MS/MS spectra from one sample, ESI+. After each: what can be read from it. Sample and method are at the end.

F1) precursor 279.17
strong (>30%): 86.097 [C5H12N+ loss of C10H11NO3] 120.081 [C8H10N+ loss of C7H13NO3]
medium (5-30%): 70.066 [C4H8N+] 103.055 [C8H7+ loss of C7H16N2O3] 149.023 279.169 [C15H23N2O3+ (precursor)]
weak (<5%): 69.071 132.102 [C6H14NO2+ loss of C9H9NO] 197.103 233.165 [C14H21N2O+ loss of CH2O2] 238.105
Interpretation: Formula C15H22N2O3, ion [M+H]+. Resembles H-Phe-Leu-OH (CC(C)CC(NC(=O)C(N)Cc1ccccc1)C(=O)O) but not peak for peak; possibly an isomer. Alternative with the same formula: Phenylalanylisoleucine (CCC(C)C(NC(=O)C(N)Cc1ccccc1)C(=O)O). (Carboxylic acids and derivatives). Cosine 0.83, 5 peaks. tR 117 s.

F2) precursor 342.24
strong (>30%): 70.066 [C4H8N+] 229.155 [C11H21N2O3+ loss of C6H11NO] 342.239 [C17H32N3O4+ (precursor)]
medium (5-30%): 86.097 [C5H12N+] 183.149 [C10H19N2O+ loss of C7H13NO3] 211.144 [C11H19N2O2+ loss of C6H13NO2] 219.065
weak (<5%): 72.081 84.081 132.102 [C6H14NO2+] 189.055
Interpretation: C17H31N3O4, seen as [M+H]+. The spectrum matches diprotin A, CCC(C)C(N)C(=O)N1CCCC1C(=O)NC(C(=O)O)C(C)CC (MSI level 2). Stereochemistry is not determined. Compound class: Carboxylic acids and derivatives. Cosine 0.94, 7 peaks. tR 132 s.

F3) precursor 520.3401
strong (>30%): 184.074 [C5H15NO4P+] 520.341 [C26H51NO7P+ (precursor)]
medium (5-30%): 60.082 [C3H10N+] 71.074 86.097 [C5H12N+] 125.000 [C2H6O4P+]
weak (<5%): 98.985 104.107
Interpretation: Level 3: LPC 18:2 | C26H50NO7P | [M+H]+. tR 271 s.

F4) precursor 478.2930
strong (>30%): 337.273 460.284 [C23H43NO6P+ loss of H2O] 478.295 [C23H45NO7P+ (precursor)]
medium (5-30%): 62.061 [C2H8NO+] 67.023 67.026 67.055 [C5H7+] 69.071 [C5H9+] 79.055 [C6H7+] 81.070 [C6H9+] 88.931 95.086 [C7H11+] 203.073 213.973 247.249
Interpretation: Level 3: LPE 18:2 | C23H44NO7P | [M+H]+. The chain is known only by its carbons and double bonds. tR 275 s.

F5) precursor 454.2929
strong (>30%): 313.274 [C19H37O3+ loss of C2H8NO4P] 436.284 [C21H43NO6P+ loss of H2O] 454.294 [C21H45NO7P+ (precursor)]
medium (5-30%): 57.071 [C4H9+] 62.061 [C2H8NO+] 166.886 238.128 337.299 393.331 413.268 [C19H42O7P+ loss of C2H3N] 439.690
weak (<5%): 167.855 210.195 216.959
Interpretation: Fragments are those of a lysophosphatidylethanolamine. Mass fits LPE 16:0, C21H44NO7P, as [M+H]+. tR 285 s.

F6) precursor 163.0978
strong (>30%): 54.035 [C3H4N+ loss of C5H7N3] 81.045 [C4H5N2+ loss of C4H6N2] 82.053 122.071 [C6H8N3+ loss of C2H3N] 123.079 [C6H9N3+•] 163.098 [C8H11N4+ (precursor)]
medium (5-30%): 95.061 [C5H7N2+ loss of C3H4N2] 124.088 136.087 [C7H10N3+ loss of HCN]
weak (<5%): 57.070 83.061 89.060 90.977 97.077 [C5H9N2+ loss of C3H2N2] 102.080 110.071 112.079 120.056 121.076 [C7H9N2+ loss of CH2N2] 140.082 146.071
Interpretation: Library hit: CCc1noc(C2CN=CNC2)n1; C8H12N4O; [M+H-H2O]+. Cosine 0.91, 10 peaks. tR 471 s.

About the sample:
Source: Alternaria alternata
Mass spectrometer: Q Exactive Plus
Preparation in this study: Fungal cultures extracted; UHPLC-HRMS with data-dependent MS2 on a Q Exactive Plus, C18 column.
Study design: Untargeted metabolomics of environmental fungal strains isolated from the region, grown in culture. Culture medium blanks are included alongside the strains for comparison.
Method: UHPLC-HRMS ddMS2 C18 Q Exactive Plus
Project: environmental fungi dataset 01
Tags: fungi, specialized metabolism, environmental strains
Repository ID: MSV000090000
